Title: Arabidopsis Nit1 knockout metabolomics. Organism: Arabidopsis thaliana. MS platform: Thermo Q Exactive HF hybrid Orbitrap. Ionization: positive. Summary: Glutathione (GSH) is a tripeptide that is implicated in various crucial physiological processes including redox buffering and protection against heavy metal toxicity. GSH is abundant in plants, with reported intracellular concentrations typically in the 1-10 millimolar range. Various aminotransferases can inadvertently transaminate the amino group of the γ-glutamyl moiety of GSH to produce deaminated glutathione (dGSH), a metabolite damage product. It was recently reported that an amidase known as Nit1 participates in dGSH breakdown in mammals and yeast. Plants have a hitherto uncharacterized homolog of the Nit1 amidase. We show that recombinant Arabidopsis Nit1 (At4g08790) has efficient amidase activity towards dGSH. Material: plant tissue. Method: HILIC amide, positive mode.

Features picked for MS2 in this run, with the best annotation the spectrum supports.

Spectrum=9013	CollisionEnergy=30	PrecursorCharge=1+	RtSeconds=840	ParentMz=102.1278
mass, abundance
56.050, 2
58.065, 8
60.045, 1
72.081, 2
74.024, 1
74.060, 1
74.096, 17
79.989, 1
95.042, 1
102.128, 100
Likely formula C6H15N ([M+H]+, ion C6H16N+).
Peaks: 58.065 C3H8N+ (C3H8 lost) | 72.081 C4H10N+ (C2H6 lost) | 74.096 C4H12N+ (C2H4 lost) | 102.128 C6H16N+ precursor
Ranked candidates for C6H15N [M+H]+: Triethylamine, CCN(CC)CC, p=45% | something else, p=55%

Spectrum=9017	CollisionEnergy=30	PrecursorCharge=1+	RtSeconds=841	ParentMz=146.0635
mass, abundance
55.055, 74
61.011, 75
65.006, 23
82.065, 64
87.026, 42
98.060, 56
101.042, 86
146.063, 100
The ion is C6H12NOS+.
Peaks: 55.055 C4H7+ (C2H5NOS lost) | 61.011 C2H5S+ (C4H7NO lost) | 65.006 CH5OS+ (C5H7N lost) | 82.065 C5H8N+ (CH4OS lost) | 87.026 C4H7S+ (C2H5NO lost) | 98.060 C5H8NO+ (CH4S lost) | 101.042 C5H9S+ (CH3NO lost) | 146.063 C6H12NOS+ precursor

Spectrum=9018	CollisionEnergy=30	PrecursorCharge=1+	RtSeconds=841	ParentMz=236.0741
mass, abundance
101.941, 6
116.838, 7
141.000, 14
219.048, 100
The ion is C12H14NO2S+.
Peaks: 141.000 C6H5O2S+ (C6H9N lost) | 219.048 C12H11O2S+ (NH3 lost)

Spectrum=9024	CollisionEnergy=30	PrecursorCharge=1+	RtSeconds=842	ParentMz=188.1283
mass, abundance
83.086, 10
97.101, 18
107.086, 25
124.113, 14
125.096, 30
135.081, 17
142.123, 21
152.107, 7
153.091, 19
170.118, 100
Likely formula C9H17NO3 ([M+H]+, ion C9H18NO3+).
Peaks: 83.086 C6H11+ | 97.101 C7H13+ (C2H5NO3 lost) | 107.086 C8H11+ (CH7NO3 lost) | 124.113 C8H14N+ (CH2O2 + H2O lost) | 125.096 C8H13O+ (CH5NO2 lost) | 135.081 C9H11O+ (2 H2O + NH3 lost) | 142.123 C8H16NO+ (CH2O2 lost) | 152.107 C9H14NO+ (2 H2O lost) | 153.091 C9H13O2+ (H2O + NH3 lost) | 170.118 C9H16NO2+ (H2O lost)
Ranked candidates for C9H17NO3 [M+H]+: 9-amino-9-oxononanoic acid, NC(=O)CCCCCCCC(=O)O, p=33% | 8-amino-7-oxononanoic acid, CC(N)C(=O)CCCCCC(=O)O, p=7% | 8-amino-2-methyl-8-oxooctanoic acid, CC(CCCCCC(N)=O)C(=O)O, p=5% | something else, p=55%

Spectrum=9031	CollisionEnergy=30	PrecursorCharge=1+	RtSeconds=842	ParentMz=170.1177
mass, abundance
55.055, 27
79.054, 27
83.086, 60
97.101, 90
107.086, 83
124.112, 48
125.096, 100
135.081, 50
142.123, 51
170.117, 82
The ion is C9H16NO2+.
Peaks: 55.055 C4H7+ | 79.054 C6H7+ (C3H9NO2 lost) | 83.086 C6H11+ (C3H5NO2 lost) | 97.101 C7H13+ (C2H3NO2 lost) | 107.086 C8H11+ (CH5NO2 lost) | 124.112 C8H14N+ (CH2O2 lost) | 125.096 C8H13O+ (CH3NO lost) | 135.081 C9H11O+ (H2O + NH3 lost) | 142.123 C8H16NO+ (CO lost) | 170.117 C9H16NO2+ precursor

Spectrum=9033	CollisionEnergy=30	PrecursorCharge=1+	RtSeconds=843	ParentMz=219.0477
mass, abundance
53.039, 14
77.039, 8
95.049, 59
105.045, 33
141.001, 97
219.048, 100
Neutral formula C12H10O2S ([M+H]+); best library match Diphenylsulfone, SMILES O=S(=O)(c1ccccc1)c1ccccc1. Co-elutes with 9018, which gives this ion as a fragment: possibly formed in the source.
Peaks: 53.039 C4H5+ | 77.039 C6H5+ phenyl | 95.049 C6H7O+ | 141.001 C6H5O2S+ from *S(=O)(=O)c1ccccc1 | 219.048 C12H11O2S+ precursor

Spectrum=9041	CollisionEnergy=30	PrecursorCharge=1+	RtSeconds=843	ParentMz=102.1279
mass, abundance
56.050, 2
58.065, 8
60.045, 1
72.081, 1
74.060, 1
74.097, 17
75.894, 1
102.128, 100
Likely formula C6H15N ([M+H]+, ion C6H16N+).
Peaks: 58.065 C3H8N+ (C3H8 lost) | 72.081 C4H10N+ (C2H6 lost) | 74.097 C4H12N+ (C2H4 lost) | 102.128 C6H16N+ precursor
Ranked candidates for C6H15N [M+H]+: Triethylamine, CCN(CC)CC, p=45% | something else, p=55%

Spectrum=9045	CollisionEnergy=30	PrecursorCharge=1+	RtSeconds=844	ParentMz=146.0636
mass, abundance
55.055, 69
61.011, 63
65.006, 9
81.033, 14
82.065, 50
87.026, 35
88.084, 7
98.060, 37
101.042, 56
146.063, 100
The ion is C6H12NOS+.
Peaks: 55.055 C4H7+ (C2H5NOS lost) | 61.011 C2H5S+ (C4H7NO lost) | 65.006 CH5OS+ (C5H7N lost) | 81.033 C5H5O+ (CH7NS lost) | 82.065 C5H8N+ (CH4OS lost) | 87.026 C4H7S+ (C2H5NO lost) | 98.060 C5H8NO+ (CH4S lost) | 101.042 C5H9S+ (CH3NO lost) | 146.063 C6H12NOS+ precursor

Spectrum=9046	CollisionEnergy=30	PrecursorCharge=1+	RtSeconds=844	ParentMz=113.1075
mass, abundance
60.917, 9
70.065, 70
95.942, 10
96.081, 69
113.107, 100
Likely formula C6H12N2 ([M+H]+, ion C6H13N2+).
Peaks: 70.065 C4H8N+ (C2H5N lost) | 96.081 C6H10N+ (NH3 lost) | 113.107 C6H13N2+ precursor

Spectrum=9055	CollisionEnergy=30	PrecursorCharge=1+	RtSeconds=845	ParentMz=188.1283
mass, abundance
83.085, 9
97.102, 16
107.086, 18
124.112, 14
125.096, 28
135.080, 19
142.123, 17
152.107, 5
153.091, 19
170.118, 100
Likely formula C9H17NO3 ([M+H]+, ion C9H18NO3+).
Peaks: 83.085 C6H11+ | 97.102 C7H13+ (C2H5NO3 lost) | 107.086 C8H11+ (CH7NO3 lost) | 124.112 C8H14N+ (CH2O2 + H2O lost) | 125.096 C8H13O+ (CH5NO2 lost) | 135.080 C9H11O+ (2 H2O + NH3 lost) | 142.123 C8H16NO+ (CH2O2 lost) | 152.107 C9H14NO+ (2 H2O lost) | 153.091 C9H13O2+ (H2O + NH3 lost) | 170.118 C9H16NO2+ (H2O lost)
Ranked candidates for C9H17NO3 [M+H]+: 9-amino-9-oxononanoic acid, NC(=O)CCCCCCCC(=O)O, p=33% | 8-amino-7-oxononanoic acid, CC(N)C(=O)CCCCCC(=O)O, p=7% | 8-amino-2-methyl-8-oxooctanoic acid, CC(CCCCCC(N)=O)C(=O)O, p=5% | something else, p=55%

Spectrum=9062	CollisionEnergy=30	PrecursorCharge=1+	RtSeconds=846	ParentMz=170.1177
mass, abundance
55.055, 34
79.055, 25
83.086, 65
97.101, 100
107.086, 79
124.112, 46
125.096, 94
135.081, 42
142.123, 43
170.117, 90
The ion is C9H16NO2+.
Peaks: 55.055 C4H7+ | 79.055 C6H7+ (C3H9NO2 lost) | 83.086 C6H11+ (C3H5NO2 lost) | 97.101 C7H13+ (C2H3NO2 lost) | 107.086 C8H11+ (CH5NO2 lost) | 124.112 C8H14N+ (CH2O2 lost) | 125.096 C8H13O+ (CH3NO lost) | 135.081 C9H11O+ (H2O + NH3 lost) | 142.123 C8H16NO+ (CO lost) | 170.117 C9H16NO2+ precursor

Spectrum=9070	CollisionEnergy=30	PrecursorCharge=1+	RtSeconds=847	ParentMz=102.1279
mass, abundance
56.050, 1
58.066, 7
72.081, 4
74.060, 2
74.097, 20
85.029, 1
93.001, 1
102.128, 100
Likely formula C6H15N ([M+H]+, ion C6H16N+).
Peaks: 58.066 C3H8N+ (C3H8 lost) | 72.081 C4H10N+ (C2H6 lost) | 74.097 C4H12N+ (C2H4 lost) | 102.128 C6H16N+ precursor
Ranked candidates for C6H15N [M+H]+: Triethylamine, CCN(CC)CC, p=45% | something else, p=55%

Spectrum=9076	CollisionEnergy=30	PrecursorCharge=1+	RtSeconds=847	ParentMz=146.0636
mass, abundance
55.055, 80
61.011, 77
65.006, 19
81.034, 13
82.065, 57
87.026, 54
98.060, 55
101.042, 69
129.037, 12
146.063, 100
The ion is C6H12NOS+.
Peaks: 55.055 C4H7+ (C2H5NOS lost) | 61.011 C2H5S+ (C4H7NO lost) | 65.006 CH5OS+ (C5H7N lost) | 81.034 C5H5O+ (CH7NS lost) | 82.065 C5H8N+ (CH4OS lost) | 87.026 C4H7S+ (C2H5NO lost) | 98.060 C5H8NO+ (CH4S lost) | 101.042 C5H9S+ (CH3NO lost) | 129.037 C6H9OS+ (NH3 lost) | 146.063 C6H12NOS+ precursor

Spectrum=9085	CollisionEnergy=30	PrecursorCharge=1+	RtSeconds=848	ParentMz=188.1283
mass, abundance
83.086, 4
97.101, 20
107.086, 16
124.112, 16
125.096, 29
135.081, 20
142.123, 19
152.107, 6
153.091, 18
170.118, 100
Likely formula C9H17NO3 ([M+H]+, ion C9H18NO3+).
Peaks: 83.086 C6H11+ | 97.101 C7H13+ (C2H5NO3 lost) | 107.086 C8H11+ (CH7NO3 lost) | 124.112 C8H14N+ (CH2O2 + H2O lost) | 125.096 C8H13O+ (CH5NO2 lost) | 135.081 C9H11O+ (2 H2O + NH3 lost) | 142.123 C8H16NO+ (CH2O2 lost) | 152.107 C9H14NO+ (2 H2O lost) | 153.091 C9H13O2+ (H2O + NH3 lost) | 170.118 C9H16NO2+ (H2O lost)
Ranked candidates for C9H17NO3 [M+H]+: 9-amino-9-oxononanoic acid, NC(=O)CCCCCCCC(=O)O, p=33% | 8-amino-7-oxononanoic acid, CC(N)C(=O)CCCCCC(=O)O, p=7% | 8-amino-2-methyl-8-oxooctanoic acid, CC(CCCCCC(N)=O)C(=O)O, p=5% | something else, p=55%

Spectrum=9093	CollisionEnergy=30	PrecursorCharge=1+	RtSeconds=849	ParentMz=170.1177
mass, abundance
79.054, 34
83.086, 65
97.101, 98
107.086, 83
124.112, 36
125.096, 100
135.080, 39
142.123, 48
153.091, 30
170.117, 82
The ion is C9H16NO2+.
Peaks: 79.054 C6H7+ (C3H9NO2 lost) | 83.086 C6H11+ (C3H5NO2 lost) | 97.101 C7H13+ (C2H3NO2 lost) | 107.086 C8H11+ (CH5NO2 lost) | 124.112 C8H14N+ (CH2O2 lost) | 125.096 C8H13O+ (CH3NO lost) | 135.080 C9H11O+ (H2O + NH3 lost) | 142.123 C8H16NO+ (CO lost) | 153.091 C9H13O2+ (NH3 lost) | 170.117 C9H16NO2+ precursor

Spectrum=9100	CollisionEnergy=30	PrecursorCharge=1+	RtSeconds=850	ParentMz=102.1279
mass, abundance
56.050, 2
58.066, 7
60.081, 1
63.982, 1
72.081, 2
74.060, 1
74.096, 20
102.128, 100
Likely formula C6H15N ([M+H]+, ion C6H16N+).
Peaks: 58.066 C3H8N+ (C3H8 lost) | 60.081 C3H10N+ (C3H6 lost) | 72.081 C4H10N+ (C2H6 lost) | 74.096 C4H12N+ (C2H4 lost) | 102.128 C6H16N+ precursor
Ranked candidates for C6H15N [M+H]+: Triethylamine, CCN(CC)CC, p=45% | something else, p=55%

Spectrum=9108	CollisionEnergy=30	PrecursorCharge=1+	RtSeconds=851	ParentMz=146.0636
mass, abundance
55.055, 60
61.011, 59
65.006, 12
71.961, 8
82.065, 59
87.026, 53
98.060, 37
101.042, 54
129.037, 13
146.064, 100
The ion is C6H12NOS+.
Peaks: 55.055 C4H7+ (C2H5NOS lost) | 61.011 C2H5S+ (C4H7NO lost) | 65.006 CH5OS+ (C5H7N lost) | 82.065 C5H8N+ (CH4OS lost) | 87.026 C4H7S+ (C2H5NO lost) | 98.060 C5H8NO+ (CH4S lost) | 101.042 C5H9S+ (CH3NO lost) | 129.037 C6H9OS+ (NH3 lost) | 146.064 C6H12NOS+ precursor

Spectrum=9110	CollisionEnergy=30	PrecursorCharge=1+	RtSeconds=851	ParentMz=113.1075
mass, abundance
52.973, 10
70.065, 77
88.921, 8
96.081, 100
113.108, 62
Likely formula C6H12N2 ([M+H]+, ion C6H13N2+).
Peaks: 70.065 C4H8N+ (C2H5N lost) | 96.081 C6H10N+ (NH3 lost) | 113.108 C6H13N2+ precursor

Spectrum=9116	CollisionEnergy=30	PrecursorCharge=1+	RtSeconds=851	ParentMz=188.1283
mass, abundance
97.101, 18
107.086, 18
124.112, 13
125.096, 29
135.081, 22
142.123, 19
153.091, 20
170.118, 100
Likely formula C9H17NO3 ([M+H]+, ion C9H18NO3+).
Peaks: 97.101 C7H13+ (C2H5NO3 lost) | 107.086 C8H11+ (CH7NO3 lost) | 124.112 C8H14N+ (CH2O2 + H2O lost) | 125.096 C8H13O+ (CH5NO2 lost) | 135.081 C9H11O+ (2 H2O + NH3 lost) | 142.123 C8H16NO+ (CH2O2 lost) | 153.091 C9H13O2+ (H2O + NH3 lost) | 170.118 C9H16NO2+ (H2O lost)
Ranked candidates for C9H17NO3 [M+H]+: 9-amino-9-oxononanoic acid, NC(=O)CCCCCCCC(=O)O, p=32% | 8-amino-7-oxononanoic acid, CC(N)C(=O)CCCCCC(=O)O, p=7% | 8-amino-2-methyl-8-oxooctanoic acid, CC(CCCCCC(N)=O)C(=O)O, p=5% | something else, p=56%

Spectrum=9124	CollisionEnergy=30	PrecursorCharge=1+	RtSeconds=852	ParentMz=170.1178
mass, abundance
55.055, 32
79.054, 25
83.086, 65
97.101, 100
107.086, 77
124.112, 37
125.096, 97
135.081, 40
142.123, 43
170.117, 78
The ion is C9H16NO2+.
Peaks: 55.055 C4H7+ | 79.054 C6H7+ (C3H9NO2 lost) | 83.086 C6H11+ (C3H5NO2 lost) | 97.101 C7H13+ (C2H3NO2 lost) | 107.086 C8H11+ (CH5NO2 lost) | 124.112 C8H14N+ (CH2O2 lost) | 125.096 C8H13O+ (CH3NO lost) | 135.081 C9H11O+ (H2O + NH3 lost) | 142.123 C8H16NO+ (CO lost) | 170.117 C9H16NO2+ precursor

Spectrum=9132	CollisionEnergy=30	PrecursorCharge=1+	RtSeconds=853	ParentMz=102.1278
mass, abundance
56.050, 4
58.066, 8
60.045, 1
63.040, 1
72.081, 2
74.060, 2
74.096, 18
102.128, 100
Likely formula C6H15N ([M+H]+, ion C6H16N+). Likely class: Organonitrogen compounds.
Peaks: 58.066 C3H8N+ (C3H8 lost) | 72.081 C4H10N+ (C2H6 lost) | 74.096 C4H12N+ (C2H4 lost) | 102.128 C6H16N+ precursor
Ranked candidates for C6H15N [M+H]+: Triethylamine, CCN(CC)CC, p=45% | something else, p=55%

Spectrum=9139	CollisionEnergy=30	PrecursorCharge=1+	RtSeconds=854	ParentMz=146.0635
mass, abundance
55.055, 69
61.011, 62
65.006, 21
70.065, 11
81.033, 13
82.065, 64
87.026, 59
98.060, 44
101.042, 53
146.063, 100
The ion is C6H12NOS+. Likely class: Sulfoxides.
Peaks: 55.055 C4H7+ (C2H5NOS lost) | 61.011 C2H5S+ (C4H7NO lost) | 65.006 CH5OS+ (C5H7N lost) | 70.065 C4H8N+ (C2H4OS lost) | 81.033 C5H5O+ (CH7NS lost) | 82.065 C5H8N+ (CH4OS lost) | 87.026 C4H7S+ (C2H5NO lost) | 98.060 C5H8NO+ (CH4S lost) | 101.042 C5H9S+ (CH3NO lost) | 146.063 C6H12NOS+ precursor

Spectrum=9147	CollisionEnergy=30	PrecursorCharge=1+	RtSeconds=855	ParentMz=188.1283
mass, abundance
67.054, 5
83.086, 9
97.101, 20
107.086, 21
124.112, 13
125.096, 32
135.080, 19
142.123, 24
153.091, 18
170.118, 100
Likely formula C9H17NO3 ([M+H]+, ion C9H18NO3+). Likely class: Fatty Acyls.
Peaks: 67.054 C5H7+ | 83.086 C6H11+ | 97.101 C7H13+ (C2H5NO3 lost) | 107.086 C8H11+ (CH7NO3 lost) | 124.112 C8H14N+ (CH2O2 + H2O lost) | 125.096 C8H13O+ (CH5NO2 lost) | 135.080 C9H11O+ (2 H2O + NH3 lost) | 142.123 C8H16NO+ (CH2O2 lost) | 153.091 C9H13O2+ (H2O + NH3 lost) | 170.118 C9H16NO2+ (H2O lost)
Ranked candidates for C9H17NO3 [M+H]+: 9-amino-9-oxononanoic acid, NC(=O)CCCCCCCC(=O)O, p=32% | 8-amino-7-oxononanoic acid, CC(N)C(=O)CCCCCC(=O)O, p=7% | 8-amino-2-methyl-8-oxooctanoic acid, CC(CCCCCC(N)=O)C(=O)O, p=5% | something else, p=56%

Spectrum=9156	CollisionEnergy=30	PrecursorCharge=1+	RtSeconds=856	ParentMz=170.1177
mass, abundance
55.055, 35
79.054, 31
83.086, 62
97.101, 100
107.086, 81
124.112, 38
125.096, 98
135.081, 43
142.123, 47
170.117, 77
The ion is C9H16NO2+.
Peaks: 55.055 C4H7+ | 79.054 C6H7+ (C3H9NO2 lost) | 83.086 C6H11+ (C3H5NO2 lost) | 97.101 C7H13+ (C2H3NO2 lost) | 107.086 C8H11+ (CH5NO2 lost) | 124.112 C8H14N+ (CH2O2 lost) | 125.096 C8H13O+ (CH3NO lost) | 135.081 C9H11O+ (H2O + NH3 lost) | 142.123 C8H16NO+ (CO lost) | 170.117 C9H16NO2+ precursor

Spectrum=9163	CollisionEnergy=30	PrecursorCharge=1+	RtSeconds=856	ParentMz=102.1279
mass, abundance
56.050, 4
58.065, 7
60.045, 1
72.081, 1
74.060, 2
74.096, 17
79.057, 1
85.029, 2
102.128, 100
Likely formula C6H15N ([M+H]+, ion C6H16N+). Likely class: Organonitrogen compounds.
Peaks: 58.065 C3H8N+ (C3H8 lost) | 72.081 C4H10N+ (C2H6 lost) | 74.096 C4H12N+ (C2H4 lost) | 102.128 C6H16N+ precursor
Ranked candidates for C6H15N [M+H]+: Triethylamine, CCN(CC)CC, p=45% | something else, p=55%

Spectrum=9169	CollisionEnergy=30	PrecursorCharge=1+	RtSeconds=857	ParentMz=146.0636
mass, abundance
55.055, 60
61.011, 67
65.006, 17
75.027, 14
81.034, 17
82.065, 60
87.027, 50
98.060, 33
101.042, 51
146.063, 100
The ion is C6H12NOS+.
Peaks: 55.055 C4H7+ (C2H5NOS lost) | 61.011 C2H5S+ (C4H7NO lost) | 65.006 CH5OS+ (C5H7N lost) | 75.027 C3H7S+ (C3H5NO lost) | 81.034 C5H5O+ (CH7NS lost) | 82.065 C5H8N+ (CH4OS lost) | 87.027 C4H7S+ (C2H5NO lost) | 98.060 C5H8NO+ (CH4S lost) | 101.042 C5H9S+ (CH3NO lost) | 146.063 C6H12NOS+ precursor

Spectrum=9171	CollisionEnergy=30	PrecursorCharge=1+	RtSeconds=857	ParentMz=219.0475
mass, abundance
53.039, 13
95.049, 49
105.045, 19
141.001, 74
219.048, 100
[M+H]+ of Diphenylsulfone (C12H10O2S); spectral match. O=S(=O)(c1ccccc1)c1ccccc1.
Peaks: 53.039 C4H5+ | 95.049 C6H7O+ | 141.001 C6H5O2S+ from *S(=O)(=O)c1ccccc1 | 219.048 C12H11O2S+ precursor

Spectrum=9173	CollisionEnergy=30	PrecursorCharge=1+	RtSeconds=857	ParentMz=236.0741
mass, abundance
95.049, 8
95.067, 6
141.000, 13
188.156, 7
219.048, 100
C12H10O2S, seen as [M+NH4]+; assigned to Diphenylsulfone, O=S(=O)(c1ccccc1)c1ccccc1. Likely class: Benzene and substituted derivatives.
Peaks: 95.049 C6H7O+ | 141.000 C6H5O2S+ from *S(=O)(=O)c1ccccc1 | 219.048 C12H11O2S+ (NH3 lost)
Ranked candidates for C12H10O2S [M+NH4]+: Diphenylsulfone, O=S(=O)(c1ccccc1)c1ccccc1, p=95% | something else, p=5%

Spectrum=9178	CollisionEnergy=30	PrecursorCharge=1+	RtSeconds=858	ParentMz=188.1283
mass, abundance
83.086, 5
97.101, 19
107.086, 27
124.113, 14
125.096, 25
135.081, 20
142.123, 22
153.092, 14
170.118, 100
Likely formula C9H17NO3 ([M+H]+, ion C9H18NO3+). Likely class: Fatty Acyls.
Peaks: 83.086 C6H11+ | 97.101 C7H13+ (C2H5NO3 lost) | 107.086 C8H11+ (CH7NO3 lost) | 124.113 C8H14N+ (CH2O2 + H2O lost) | 125.096 C8H13O+ (CH5NO2 lost) | 135.081 C9H11O+ (2 H2O + NH3 lost) | 142.123 C8H16NO+ (CH2O2 lost) | 153.092 C9H13O2+ (H2O + NH3 lost) | 170.118 C9H16NO2+ (H2O lost)
Ranked candidates for C9H17NO3 [M+H]+: 9-amino-9-oxononanoic acid, NC(=O)CCCCCCCC(=O)O, p=32% | 8-amino-7-oxononanoic acid, CC(N)C(=O)CCCCCC(=O)O, p=7% | 8-amino-2-methyl-8-oxooctanoic acid, CC(CCCCCC(N)=O)C(=O)O, p=5% | something else, p=56%

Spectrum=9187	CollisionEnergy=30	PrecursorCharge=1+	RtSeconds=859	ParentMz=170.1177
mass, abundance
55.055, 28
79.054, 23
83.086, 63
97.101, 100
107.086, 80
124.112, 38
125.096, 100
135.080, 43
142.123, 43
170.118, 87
The ion is C9H16NO2+.
Peaks: 55.055 C4H7+ | 79.054 C6H7+ (C3H9NO2 lost) | 83.086 C6H11+ (C3H5NO2 lost) | 97.101 C7H13+ (C2H3NO2 lost) | 107.086 C8H11+ (CH5NO2 lost) | 124.112 C8H14N+ (CH2O2 lost) | 125.096 C8H13O+ (CH3NO lost) | 135.080 C9H11O+ (H2O + NH3 lost) | 142.123 C8H16NO+ (CO lost) | 170.118 C9H16NO2+ precursor

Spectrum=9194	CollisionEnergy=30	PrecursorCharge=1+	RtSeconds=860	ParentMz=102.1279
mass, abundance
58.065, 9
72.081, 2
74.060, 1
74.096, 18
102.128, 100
Likely formula C6H15N ([M+H]+, ion C6H16N+).
Peaks: 58.065 C3H8N+ (C3H8 lost) | 72.081 C4H10N+ (C2H6 lost) | 74.096 C4H12N+ (C2H4 lost) | 102.128 C6H16N+ precursor
Ranked candidates for C6H15N [M+H]+: Triethylamine, CCN(CC)CC, p=45% | something else, p=55%

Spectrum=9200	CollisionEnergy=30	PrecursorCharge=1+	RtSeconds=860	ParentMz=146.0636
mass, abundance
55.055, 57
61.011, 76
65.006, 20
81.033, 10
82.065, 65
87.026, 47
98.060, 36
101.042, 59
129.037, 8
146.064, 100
The ion is C6H12NOS+.
Peaks: 55.055 C4H7+ (C2H5NOS lost) | 61.011 C2H5S+ (C4H7NO lost) | 65.006 CH5OS+ (C5H7N lost) | 81.033 C5H5O+ (CH7NS lost) | 82.065 C5H8N+ (CH4OS lost) | 87.026 C4H7S+ (C2H5NO lost) | 98.060 C5H8NO+ (CH4S lost) | 101.042 C5H9S+ (CH3NO lost) | 129.037 C6H9OS+ (NH3 lost) | 146.064 C6H12NOS+ precursor

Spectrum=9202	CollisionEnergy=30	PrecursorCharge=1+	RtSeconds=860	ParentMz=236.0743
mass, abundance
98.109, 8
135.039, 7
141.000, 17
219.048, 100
The ion is C12H14NO2S+.
Peaks: 141.000 C6H5O2S+ (C6H9N lost) | 219.048 C12H11O2S+ (NH3 lost)

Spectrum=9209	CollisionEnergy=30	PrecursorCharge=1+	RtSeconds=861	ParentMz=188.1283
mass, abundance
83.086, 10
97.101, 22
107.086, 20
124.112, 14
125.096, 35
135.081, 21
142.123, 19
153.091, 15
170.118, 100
Likely formula C9H17NO3 ([M+H]+, ion C9H18NO3+).
Peaks: 83.086 C6H11+ | 97.101 C7H13+ (C2H5NO3 lost) | 107.086 C8H11+ (CH7NO3 lost) | 124.112 C8H14N+ (CH2O2 + H2O lost) | 125.096 C8H13O+ (CH5NO2 lost) | 135.081 C9H11O+ (2 H2O + NH3 lost) | 142.123 C8H16NO+ (CH2O2 lost) | 153.091 C9H13O2+ (H2O + NH3 lost) | 170.118 C9H16NO2+ (H2O lost)
Ranked candidates for C9H17NO3 [M+H]+: 9-amino-9-oxononanoic acid, NC(=O)CCCCCCCC(=O)O, p=33% | 8-amino-7-oxononanoic acid, CC(N)C(=O)CCCCCC(=O)O, p=7% | 8-amino-2-methyl-8-oxooctanoic acid, CC(CCCCCC(N)=O)C(=O)O, p=5% | something else, p=55%

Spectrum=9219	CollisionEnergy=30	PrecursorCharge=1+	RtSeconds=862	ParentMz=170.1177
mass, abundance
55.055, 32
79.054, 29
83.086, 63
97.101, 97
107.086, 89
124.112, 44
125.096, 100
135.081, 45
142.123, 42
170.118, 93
The ion is C9H16NO2+.
Peaks: 55.055 C4H7+ | 79.054 C6H7+ (C3H9NO2 lost) | 83.086 C6H11+ (C3H5NO2 lost) | 97.101 C7H13+ (C2H3NO2 lost) | 107.086 C8H11+ (CH5NO2 lost) | 124.112 C8H14N+ (CH2O2 lost) | 125.096 C8H13O+ (CH3NO lost) | 135.081 C9H11O+ (H2O + NH3 lost) | 142.123 C8H16NO+ (CO lost) | 170.118 C9H16NO2+ precursor

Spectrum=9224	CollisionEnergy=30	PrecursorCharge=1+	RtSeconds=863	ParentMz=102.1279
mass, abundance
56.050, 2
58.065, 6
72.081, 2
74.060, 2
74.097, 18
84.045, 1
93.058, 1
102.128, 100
Likely formula C6H15N ([M+H]+, ion C6H16N+). Likely class: Organonitrogen compounds.
Peaks: 58.065 C3H8N+ (C3H8 lost) | 72.081 C4H10N+ (C2H6 lost) | 74.097 C4H12N+ (C2H4 lost) | 102.128 C6H16N+ precursor
Ranked candidates for C6H15N [M+H]+: Triethylamine, CCN(CC)CC, p=45% | something else, p=55%

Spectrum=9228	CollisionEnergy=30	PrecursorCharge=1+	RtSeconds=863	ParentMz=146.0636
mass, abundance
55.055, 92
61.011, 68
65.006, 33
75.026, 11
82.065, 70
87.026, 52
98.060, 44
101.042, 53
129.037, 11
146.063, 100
The ion is C6H12NOS+.
Peaks: 55.055 C4H7+ (C2H5NOS lost) | 61.011 C2H5S+ (C4H7NO lost) | 65.006 CH5OS+ (C5H7N lost) | 75.026 C3H7S+ (C3H5NO lost) | 82.065 C5H8N+ (CH4OS lost) | 87.026 C4H7S+ (C2H5NO lost) | 98.060 C5H8NO+ (CH4S lost) | 101.042 C5H9S+ (CH3NO lost) | 129.037 C6H9OS+ (NH3 lost) | 146.063 C6H12NOS+ precursor

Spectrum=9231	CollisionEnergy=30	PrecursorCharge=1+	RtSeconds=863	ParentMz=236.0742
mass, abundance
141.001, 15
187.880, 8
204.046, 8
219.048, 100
The ion is C12H14NO2S+.
Peaks: 141.001 C6H5O2S+ (C6H9N lost) | 219.048 C12H11O2S+ (NH3 lost)
